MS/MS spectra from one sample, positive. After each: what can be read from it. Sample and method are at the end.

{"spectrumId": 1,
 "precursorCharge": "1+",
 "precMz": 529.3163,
 "peaks": [[107.0496, 100, "C7H7O+"], [367.2631, 51], [157.0650, 41, "C11H9O+"], [97.0289, 39, "C5H5O2+"], [177.0548, 39, "C10H9O3+"], [145.0649, 38, "C10H9O+"], [81.0706, 24, "C6H9+"], [67.0551, 22, "C5H7+"], [529.3150, 22, "precursor"], [133.0651, 21, "C9H9O+"], [69.0343, 21, "C4H5O+"], [85.0291, 20, "C4H5O2+"], [159.0807, 20, "C11H11O+"], [171.0805, 20, "C12H11O+"], [95.0861, 19, "C7H11+"], [81.0342, 17, "C5H5O+"], [145.0496, 17, "C6H9O4+"], [91.0548, 15, "C7H7+"]]}
ID: The ion is C31H45O7+. (p = 0.99). CE 27.5.

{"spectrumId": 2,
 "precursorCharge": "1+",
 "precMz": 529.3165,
 "peaks": [[107.0496, 100, "C7H7O+"], [157.0650, 17, "C11H9O+"], [145.0649, 17, "C10H9O+"], [67.0551, 15, "C5H7+"], [367.2629, 15], [81.0706, 14, "C6H9+"], [93.0705, 14, "C7H9+"], [136.0619, 12], [79.0549, 11, "C6H7+"], [95.0861, 11, "C7H11+"], [171.0807, 11, "C12H11O+"], [133.0649, 10, "C9H9O+"], [91.0549, 10, "C7H7+"], [81.0342, 10, "C5H5O+"], [529.3167, 9, "precursor"], [159.0807, 8, "C11H11O+"], [105.0705, 8, "C8H9+"], [183.0807, 8, "C13H11O+"]]}
ID: The ion is C31H45O7+. (p = 0.99). CE 27.5.

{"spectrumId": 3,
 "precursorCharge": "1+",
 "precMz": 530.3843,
 "peaks": [[381.2795, 100, "C26H37O2+"], [313.2520, 52], [69.0342, 42, "C4H5O+"], [95.0496, 39, "C6H7O+"], [95.0861, 34, "C7H11+"], [67.0551, 31, "C5H7+"], [159.1165, 27, "C12H15+"], [105.0699, 26, "C8H9+"], [161.1324, 23, "C12H17+"], [119.0859, 22, "C9H11+"], [133.1010, 22, "C10H13+"], [295.2411, 22], [363.2643, 20], [93.0701, 19, "C7H9+"], [107.0858, 19, "C8H11+"], [87.0451, 19, "C4H7O2+"], [121.1012, 19, "C9H13+"], [91.0549, 17, "C7H7+"]]}
ID: Ion C32H52NO5+, likely [M+NH4]+ of C32H48O5; structure open. (p = 0.96). CE 27.5.
Possible structures for C32H48O5 [M+NH4]+ (probability): CC(=O)OC1OC(C2OC2(C)C)CC1C1CCC2(C)C3=CCC4C(C)(C)C(=O)CCC4(C)C3CCC12C 18%; other 82%

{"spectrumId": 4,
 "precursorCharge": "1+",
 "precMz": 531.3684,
 "peaks": [[107.0496, 100, "C7H7O+"], [425.3263, 27, "C25H45O5+"], [333.2790, 7, "C22H37O2+"], [81.0705, 4, "C6H9+"], [95.0861, 4], [67.0551, 4], [79.0549, 3], [179.1429, 3], [93.0704, 3], [107.0859, 2], [123.0807, 2], [423.3104, 2], [95.0497, 2], [121.1015, 2]]}
ID: Tentative composition C32H51O6+. (p = 0.89). CE 27.5.

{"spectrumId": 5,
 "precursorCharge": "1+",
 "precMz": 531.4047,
 "peaks": [[81.0706, 100, "C6H9+"], [67.0551, 91, "C5H7+"], [531.4064, 67, "precursor"], [95.0861, 52, "C7H11+"], [93.0705, 48, "C7H9+"], [79.0550, 36, "C6H7+"], [69.0707, 27, "C5H9+"], [107.0860, 26, "C8H11+"], [149.1327, 25, "C11H17+"], [91.0549, 24, "C7H7+"], [121.1013, 23, "C9H13+"], [55.0552, 22, "C4H7+"], [109.1016, 19, "C8H13+"], [133.1014, 18, "C10H13+"], [105.0704, 16, "C8H9+"], [83.0862, 16, "C6H11+"], [159.1173, 12, "C12H15+"], [119.0859, 11, "C9H11+"]]}
ID: The ion is C33H55O5+. (p = 0.99). CE 27.5.

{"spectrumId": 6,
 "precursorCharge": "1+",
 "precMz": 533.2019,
 "peaks": [[167.0704, 100, "C9H11O3+"], [175.0756, 34, "C11H11O2+"], [107.0496, 23, "C7H7O+"], [353.1389, 21, "C21H21O5+"], [193.0863, 15, "C11H13O3+"], [187.0753, 14, "C12H11O2+"], [341.1390, 14, "C20H21O5+"], [321.1130, 14, "C20H17O4+"], [85.0291, 13, "C4H5O2+"], [199.0760, 12, "C13H11O2+"], [191.0702, 10, "C11H11O3+"], [79.0550, 9, "C6H7+"], [69.0343, 8, "C4H5O+"], [105.0703, 7, "C8H9+"], [161.0603, 7, "C10H9O2+"], [289.0858, 7], [261.0907, 6], [133.0653, 5, "C9H9O+"]]}
ID: The ion is C27H33O11+. (p = 1.00). CE 27.5.

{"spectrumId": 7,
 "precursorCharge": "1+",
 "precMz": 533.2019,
 "peaks": [[167.0704, 100, "C9H11O3+"], [175.0756, 34, "C11H11O2+"], [107.0496, 23, "C7H7O+"], [353.1389, 21, "C21H21O5+"], [193.0863, 15, "C11H13O3+"], [187.0753, 14, "C12H11O2+"], [341.1390, 14, "C20H21O5+"], [321.1130, 14, "C20H17O4+"], [85.0291, 13, "C4H5O2+"], [199.0760, 12, "C13H11O2+"], [191.0702, 10, "C11H11O3+"], [79.0550, 9, "C6H7+"], [69.0343, 8, "C4H5O+"], [105.0703, 7, "C8H9+"], [161.0603, 7, "C10H9O2+"], [289.0858, 7], [261.0907, 6], [133.0653, 5, "C9H9O+"]]}
ID: The ion is C27H33O11+. (p = 1.00). CE 27.5.

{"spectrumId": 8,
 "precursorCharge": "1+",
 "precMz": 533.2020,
 "peaks": [[167.0704, 100, "C9H11O3+"], [175.0754, 22, "C11H11O2+"], [341.1382, 19], [187.0754, 19, "C12H11O2+"], [107.0495, 19], [353.1386, 10, "C21H21O5+"], [321.1124, 9, "C20H17O4+"], [199.0753, 9, "C13H11O2+"], [191.0706, 8, "C11H11O3+"], [79.0550, 8], [161.0600, 7, "C10H9O2+"], [309.1119, 7], [105.0703, 6, "C8H9+"], [123.0443, 6], [209.1535, 6], [249.0910, 6, "C17H13O2+"], [281.1171, 5], [129.0699, 5, "C10H9+"]]}
ID: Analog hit: Dehydrodiconiferyl alcohol 4-O-beta-D-glucopyranoside | COc1cc(C2Oc3c(OC)cc(C=CCO)cc3C2CO)ccc1OC1OC(CO)C(O)C(O)C1O | [M+H-H2O]+ | delta +30.0106 | +CH2O. Ion formula C27H33O11+. The scaffold is a hypothesis. CE 27.5.

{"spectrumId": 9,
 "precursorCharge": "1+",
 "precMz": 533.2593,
 "peaks": [[167.0704, 100, "C9H11O3+"], [209.1537, 54, "C13H21O2+"], [151.1118, 32, "C10H15O+"], [191.1432, 32, "C13H19O+"], [107.0495, 28, "C7H7O+"], [187.0752, 22, "C12H11O2+"], [175.0751, 20, "C11H11O2+"], [341.1380, 18], [107.0860, 12, "C8H11+"], [161.0598, 12, "C10H9O2+"], [353.1387, 11], [191.0704, 11, "C11H11O3+"], [121.1012, 10, "C9H13+"], [321.1124, 10], [105.0706, 9, "C8H9+"], [85.0289, 9, "C4H5O2+"], [309.1123, 9], [79.0549, 9, "C6H7+"]]}
ID: Ion C25H41O12+, likely [M+H]+ of C25H40O12; structure open. (p = 0.94). CE 27.5.

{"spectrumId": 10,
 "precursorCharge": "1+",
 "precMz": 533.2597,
 "peaks": [[209.1538, 100, "C13H21O2+"], [165.1276, 35, "C11H17O+"], [107.0496, 16, "C7H7O+"], [85.0292, 15, "C4H5O2+"], [151.1118, 12, "C10H15O+"], [191.1431, 11, "C13H19O+"], [69.0343, 7, "C4H5O+"], [137.0963, 7, "C9H13O+"], [149.0966, 7, "C10H13O+"], [121.1017, 6, "C9H13+"], [107.0859, 5, "C8H11+"], [97.0289, 5, "C5H5O2+"], [109.0651, 5, "C7H9O+"], [81.0342, 5, "C5H5O+"], [123.0807, 3], [145.0495, 3], [133.1014, 3], [149.1327, 3]]}
ID: The ion is C25H41O12+. (p = 0.99). CE 27.5.

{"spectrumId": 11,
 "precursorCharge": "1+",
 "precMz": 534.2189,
 "peaks": [[173.0964, 100, "C12H13O+"], [233.1173, 83, "C14H17O3+"], [215.1068, 81, "C14H15O2+"], [107.0497, 67, "C7H7O+"], [145.1013, 58, "C11H13+"], [105.0704, 58, "C8H9+"], [187.1120, 52, "C13H15O+"], [205.1222, 35, "C13H17O2+"], [121.0652, 31, "C8H9O+"], [159.1173, 27, "C12H15+"], [251.1283, 26, "C14H19O4+"], [133.0651, 20, "C9H9O+"], [86.0972, 20], [337.1281, 20], [93.0705, 19, "C7H9+"], [85.0289, 19, "C4H5O2+"], [79.0548, 18, "C6H7+"], [70.0660, 17]]}
ID: The ion is C23H36NO13+. (p = 1.00). CE 27.5.

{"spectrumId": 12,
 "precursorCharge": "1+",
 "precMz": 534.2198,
 "peaks": [[173.0963, 100, "C12H13O+"], [145.1013, 57, "C11H13+"], [215.1068, 44, "C14H15O2+"], [205.1225, 41, "C13H17O2+"], [233.1175, 40, "C14H17O3+"], [105.0703, 36, "C8H9+"], [187.1118, 27, "C13H15O+"], [159.1169, 21, "C12H15+"], [107.0496, 15, "C7H7O+"], [79.0551, 12, "C6H7+"], [133.0650, 12, "C9H9O+"], [121.0652, 12, "C8H9O+"], [251.1274, 12], [91.0547, 11, "C7H7+"], [143.0703, 11, "C7H11O3+"], [131.0857, 10, "C10H11+"], [337.1282, 9, "C17H21O7+"], [167.0708, 9, "C9H11O3+"]]}
ID: Ion C23H36NO13+, likely [M+NH4]+ of C23H32O13; structure open. (p = 0.96). CE 27.5.

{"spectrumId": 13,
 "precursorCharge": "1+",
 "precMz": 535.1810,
 "peaks": [[107.0496, 100, "C7H7O+"], [123.0443, 76, "C7H7O2+"], [267.0864, 34, "C13H15O6+"], [85.0290, 30, "C4H5O2+"], [373.1283, 23, "C20H21O7+"], [95.0497, 23, "C6H7O+"], [69.0343, 9, "C4H5O+"], [73.0292, 5, "C3H5O2+"], [127.0391, 4, "C6H7O3+"], [251.0913, 4, "C13H15O5+"], [53.0395, 4], [81.0342, 4], [249.0757, 3], [211.0757, 3], [97.0291, 3], [99.0445, 3], [57.0344, 2], [91.0547, 2]]}
ID: The ion is C26H31O12+. Class: Organooxygen compounds. (p = 1.00). CE 27.5.

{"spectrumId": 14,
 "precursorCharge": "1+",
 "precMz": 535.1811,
 "peaks": [[107.0496, 100, "C7H7O+"], [123.0443, 73, "C7H7O2+"], [267.0865, 34, "C13H15O6+"], [85.0291, 29, "C4H5O2+"], [373.1285, 23, "C20H21O7+"], [95.0497, 22, "C6H7O+"], [69.0344, 9, "C4H5O+"], [127.0394, 5, "C6H7O3+"], [251.0926, 5, "C13H15O5+"], [53.0395, 5, "C4H5+"], [73.0292, 4, "C3H5O2+"], [81.0344, 4], [97.0288, 4], [99.0444, 4], [211.0761, 3], [91.0549, 3], [249.0766, 3], [93.0704, 2]]}
ID: The ion is C26H31O12+. Class: Organooxygen compounds. (p = 1.00). CE 27.5.

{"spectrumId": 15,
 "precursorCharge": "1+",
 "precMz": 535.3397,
 "peaks": [[535.3397, 100, "precursor"], [475.3189, 18, "C30H44NaO3+ loss of C2H4O2"], [95.0861, 5, "C7H11+"], [81.0707, 4, "C6H9+"], [121.1015, 4, "C9H13+"], [119.0858, 4, "C9H11+"], [93.0704, 4, "C7H9+"], [133.1013, 4, "C10H13+"], [107.0858, 3, "C8H11+"], [109.1016, 3, "C8H13+"], [105.0703, 3, "C8H9+"], [145.1014, 3, "C11H13+"], [147.1169, 3, "C11H15+"], [67.0551, 3, "C5H7+"], [131.0856, 3, "C10H11+"], [159.1168, 3, "C12H15+"], [161.1325, 3, "C12H17+"], [79.0549, 2, "C6H7+"]]}
ID: Ion C32H48NaO5+, likely [M+Na]+ of C32H48O5; structure open. (p = 0.99). CE 27.5.

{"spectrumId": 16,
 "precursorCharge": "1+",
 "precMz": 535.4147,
 "peaks": [[535.4149, 100, "precursor"], [517.4045, 68, "C36H53O2+ loss of H2O"], [183.1170, 28, "C14H15+"], [67.0551, 27, "C5H7+"], [169.1013, 26, "C13H13+"], [81.0706, 23, "C6H9+"], [95.0861, 20, "C7H11+"], [195.1172, 20, "C15H15+"], [155.0857, 18, "C12H11+"], [197.1327, 18, "C15H17+"], [181.1012, 16, "C14H13+"], [209.1326, 16, "C16H17+"], [55.0551, 15, "C4H7+"], [157.1014, 13, "C12H13+"], [109.1016, 13, "C8H13+"], [211.1485, 12, "C16H19+"], [223.1482, 11, "C17H19+"], [143.0857, 11, "C11H11+"]]}
ID: The ion is C36H55O3+. (p = 0.99). CE 27.5.

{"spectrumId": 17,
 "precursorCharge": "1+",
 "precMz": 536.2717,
 "peaks": [[120.0811, 100, "C8H10N+"], [86.0971, 98, "C5H12N+"], [70.0660, 68, "C4H8N+"], [239.1391, 33, "C12H19N2O3+"], [84.0815, 30, "C5H10N+"], [118.0689, 28], [129.1026, 16, "C6H13N2O+"], [280.1294, 15, "C13H18N3O4+"], [212.1643, 14, "C12H22NO2+"], [107.0497, 14, "C7H7O+"], [257.1500, 14, "C12H21N2O4+"], [133.0610, 13, "C4H9N2O3+"], [123.0445, 9, "C7H7O2+"], [84.0452, 9, "C4H6NO+"], [159.0917, 8, "C10H11N2+"], [72.0815, 8, "C4H10N+"], [126.0553, 7, "C6H8NO2+"], [61.0116, 6]]}
ID: Ion C25H38N5O8+, likely [M+H]+ of C25H37N5O8; structure open. (p = 0.95). CE 27.5.
Possible structures for C25H37N5O8 [M+H]+ (probability): CC(=O)NC(C(=O)NC(CC(C)C)C(=O)NC(Cc1ccccc1)C(=O)NC(CC(N)=O)C(=O)O)C(C)O (in silico) 12%; other 88%

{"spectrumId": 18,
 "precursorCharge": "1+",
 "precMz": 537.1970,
 "peaks": [[123.0443, 100, "C7H7O2+"], [85.0291, 99, "C4H5O2+"], [107.0496, 32, "C7H7O+"], [95.0497, 32, "C6H7O+"], [69.0343, 30, "C4H5O+"], [127.0392, 29, "C6H7O3+"], [81.0342, 27, "C5H5O+"], [145.0496, 26, "C6H9O4+"], [97.0289, 20, "C5H5O2+"], [109.0289, 15, "C6H5O2+"], [99.0444, 11, "C5H7O2+"], [267.0865, 7, "C13H15O6+"], [53.0394, 7, "C4H5+"], [121.0287, 5, "C7H5O2+"], [375.1395, 5], [57.0343, 4, "C3H5O+"], [71.0499, 4], [124.0479, 4]]}
ID: Ion C26H33O12+, likely [M+H]+ of C26H32O12; structure open. (p = 0.92). CE 27.5.

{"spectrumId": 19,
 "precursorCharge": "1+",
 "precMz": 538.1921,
 "peaks": [[273.1122, 100, "C16H17O4+"], [297.1122, 41, "C18H17O4+"], [121.0651, 22, "C8H9O+"], [213.0909, 20, "C14H13O2+"], [85.0291, 17, "C4H5O2+"], [149.0600, 17, "C9H9O2+"], [241.0857, 15, "C15H13O3+"], [137.0599, 15, "C8H9O2+"], [339.1227, 13, "C20H19O5+"], [107.0496, 13, "C7H7O+"], [181.0649, 13, "C13H9O+"], [131.0492, 11, "C9H7O+"], [283.0965, 10, "C17H15O4+"], [127.0392, 9, "C6H7O3+"], [151.0756, 9, "C9H11O2+"], [195.0803, 9, "C14H11O+"], [363.1215, 8], [91.0548, 8, "C7H7+"]]}
ID: Ion C25H32NO12+, likely [M+NH4]+ of C25H28O12; structure open. Class: Stilbenes. (p = 1.00). CE 27.5.

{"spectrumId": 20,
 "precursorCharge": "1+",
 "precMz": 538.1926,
 "peaks": [[273.1123, 100, "C16H17O4+"], [297.1123, 37, "C18H17O4+"], [121.0652, 25, "C8H9O+"], [213.0912, 25, "C14H13O2+"], [241.0859, 20, "C15H13O3+"], [107.0496, 19, "C7H7O+"], [149.0599, 19, "C9H9O2+"], [85.0290, 18, "C4H5O2+"], [137.0597, 15, "C8H9O2+"], [339.1228, 14, "C20H19O5+"], [181.0648, 13, "C13H9O+"], [283.0965, 11, "C17H15O4+"], [91.0548, 11, "C7H7+"], [163.0755, 10, "C10H11O2+"], [131.0494, 10, "C9H7O+"], [195.0811, 9, "C14H11O+"], [151.0756, 9, "C9H11O2+"], [123.0442, 9, "C7H7O2+"]]}
ID: Ion C25H32NO12+, likely [M+NH4]+ of C25H28O12; structure open. Class: Stilbenes. (p = 1.00). CE 27.5.

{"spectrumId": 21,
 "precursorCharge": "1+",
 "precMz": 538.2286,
 "peaks": [[137.0598, 100, "C8H9O2+"], [311.1277, 25], [175.0755, 24, "C11H11O2+"], [161.0598, 17, "C10H9O2+"], [70.0659, 12], [85.0290, 11, "C4H5O2+"], [251.1067, 11, "C17H15O2+"], [323.1284, 9], [279.1014, 9], [341.1384, 7, "C20H21O5+"], [219.0804, 7, "C16H11O+"], [107.0496, 7, "C7H7O+"], [187.0754, 6, "C12H11O2+"], [105.0703, 6, "C8H9+"], [122.0365, 6], [193.0858, 6, "C11H13O3+"], [91.0549, 5, "C7H7+"], [329.1378, 5]]}
ID: The ion is C26H36NO11+. Class: 2-arylbenzofuran flavonoids. (p = 1.00). CE 27.5.

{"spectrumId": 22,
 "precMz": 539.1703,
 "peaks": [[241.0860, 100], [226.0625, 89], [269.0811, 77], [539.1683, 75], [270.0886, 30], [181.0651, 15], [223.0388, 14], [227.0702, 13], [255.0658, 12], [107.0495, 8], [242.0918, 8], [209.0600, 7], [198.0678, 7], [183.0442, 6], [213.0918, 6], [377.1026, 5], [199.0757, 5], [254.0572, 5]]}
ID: No confident match or formula. CE 27.5.

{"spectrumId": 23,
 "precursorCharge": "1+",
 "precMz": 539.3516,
 "peaks": [[409.2884, 100, "C23H41N2O2S+"], [149.0744, 93, "C5H13N2OS+"], [521.3405, 72], [102.0377, 42, "C4H8NS+"], [78.0379, 39, "C2H8NS+"], [72.0452, 39, "C3H6NO+"], [332.2588, 39, "C21H34NO2+"], [132.0479, 36, "C5H10NOS+"], [79.0549, 35, "C6H7+"], [67.0550, 33, "C5H7+"], [81.0705, 31, "C6H9+"], [93.0703, 30, "C7H9+"], [61.0115, 24, "C2H5S+"], [95.0860, 24, "C7H11+"], [131.0636, 24, "C5H11N2S+"], [89.0604, 17], [109.1015, 16, "C8H13+"], [107.0859, 16, "C8H11+"]]}
ID: Ion C29H51N2O5S+, likely [M+H]+ of C29H50N2O5S; structure open. (p = 0.99). CE 27.5.

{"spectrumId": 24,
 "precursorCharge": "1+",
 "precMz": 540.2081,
 "peaks": [[151.0755, 100, "C9H11O2+"], [137.0598, 96, "C8H9O2+"], [275.1279, 77, "C16H19O4+"], [299.1282, 22, "C18H19O4+"], [85.0291, 13, "C4H5O2+"], [91.0548, 13, "C7H7+"], [341.1390, 11, "C20H21O5+"], [119.0494, 11, "C8H7O+"], [127.0392, 10, "C6H7O3+"], [175.0756, 9, "C11H11O2+"], [317.1389, 7, "C18H21O5+"], [383.1489, 6, "C22H23O6+"], [145.0498, 6, "C6H9O4+"], [365.1384, 5, "C22H21O5+"], [87.0083, 5, "C3H3O3+"], [81.0342, 5, "C5H5O+"], [97.0289, 5, "C5H5O2+"], [109.0288, 5, "C6H5O2+"]]}
ID: Ion C25H34NO12+, likely [M+NH4]+ of C25H30O12; structure open. Class: Stilbenes. (p = 0.98). CE 27.5.

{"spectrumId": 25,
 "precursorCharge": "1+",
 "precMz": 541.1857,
 "peaks": [[271.0966, 100, "C16H15O4+"], [541.1830, 34, "precursor"], [241.0859, 26, "C15H13O3+"], [243.1017, 21, "C15H15O3+"], [226.0625, 20, "C14H10O3+•"], [211.0755, 19, "C14H11O2+"], [509.1590, 14], [212.0828, 13], [269.0813, 12, "C16H13O4+"], [228.0783, 11, "C14H12O3+•"], [301.1071, 11, "C17H17O5+"], [272.1038, 11], [183.0805, 10, "C13H11O+"], [181.0648, 7, "C13H9O+"], [165.0700, 7, "C13H9+"], [239.0708, 6, "C15H11O3+"], [227.0700, 6], [225.0551, 5, "C14H9O3+"]]}
ID: The ion is C32H29O8+. (p = 0.96). CE 27.5.

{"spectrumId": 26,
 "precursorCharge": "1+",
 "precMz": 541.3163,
 "peaks": [[171.0806, 100, "C12H11O+"], [121.0651, 84, "C8H9O+"], [97.0290, 66, "C5H5O2+"], [159.0806, 61, "C11H11O+"], [379.2630, 54], [213.1276, 44, "C15H17O+"], [69.0343, 42, "C4H5O+"], [147.0806, 38, "C10H11O+"], [351.2684, 37, "C25H35O+"], [541.3121, 35, "precursor"], [185.0963, 35, "C13H13O+"], [397.2739, 32, "C26H37O3+"], [199.1116, 32, "C14H15O+"], [381.2785, 32], [85.0291, 29, "C4H5O2+"], [81.0707, 29, "C6H9+"], [197.0962, 29, "C14H13O+"], [157.0651, 29, "C11H9O+"]]}
ID: The ion is C32H45O7+. (p = 1.00). CE 27.5.
Possible structures for C32H44O7 [M+H]+ (probability): Ciclesonide, CC(C)C(=O)OCC(=O)C12OC(C3CCCCC3)OC1CC1C3CCC4=CC(=O)C=CC4(C)C3C(O)CC12C 14%; other 86%

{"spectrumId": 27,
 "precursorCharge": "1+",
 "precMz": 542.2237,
 "peaks": [[131.0494, 100, "C9H7O+"], [103.0548, 29, "C8H7+"], [109.0289, 14, "C6H5O2+"], [335.1128, 8, "C17H19O7+"], [81.0343, 5, "C5H5O+"], [107.0494, 4], [127.0395, 3], [97.0290, 2], [69.0342, 2], [169.0499, 2]]}
ID: Ion C25H36NO12+, likely [M+NH4]+ of C25H32O12; structure open. (p = 0.89). CE 27.5.
Possible structures for C25H32O12 [M+NH4]+ (probability): CC(=O)OCC1OC(OC(CC(=O)O)(CC(C)C)C(=O)O)C(O)C(OC(=O)C=Cc2ccccc2)C1O 34%; COC1CC2C(O)C3OC3(CO)C2C(OC2OC(COC(=O)C=Cc3ccccc3)C(O)C(O)C2O)O1 20%; other 46%

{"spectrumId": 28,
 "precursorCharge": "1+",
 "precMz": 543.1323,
 "peaks": [[543.1324, 100, "precursor"], [381.0796, 16, "C15H18NaO10+"], [363.0699, 4, "C15H16NaO9+"], [279.0395, 1], [181.0180, 1], [259.7817, 1], [313.8610, 1], [382.0790, 1], [192.8008, 1]]}
ID: Ion C21H28NaO15+, likely [M+Na]+ of C21H28O15; structure open. (p = 0.93). CE 27.5.

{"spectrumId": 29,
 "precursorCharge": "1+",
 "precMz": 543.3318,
 "peaks": [[81.0706, 100, "C6H9+"], [471.2739, 80], [107.0860, 42, "C8H11+"], [145.1015, 42, "C11H13+"], [105.0704, 41, "C8H9+"], [79.0550, 39, "C6H7+"], [119.0858, 39, "C9H11+"], [91.0548, 37, "C7H7+"], [109.0652, 36, "C7H9O+"], [93.0704, 35, "C7H9+"], [131.0858, 35, "C10H11+"], [157.1015, 35, "C12H13+"], [411.2537, 34, "C26H35O4+"], [159.1170, 34, "C12H15+"], [67.0551, 33, "C5H7+"], [143.0856, 26, "C11H11+"], [133.1010, 23, "C10H13+"], [177.0547, 23, "C10H9O3+"]]}
ID: The ion is C32H47O7+. (p = 0.99). CE 27.5.

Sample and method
Organism listed for the study: Bletilla striata
Acquired on: Q Exactive
Data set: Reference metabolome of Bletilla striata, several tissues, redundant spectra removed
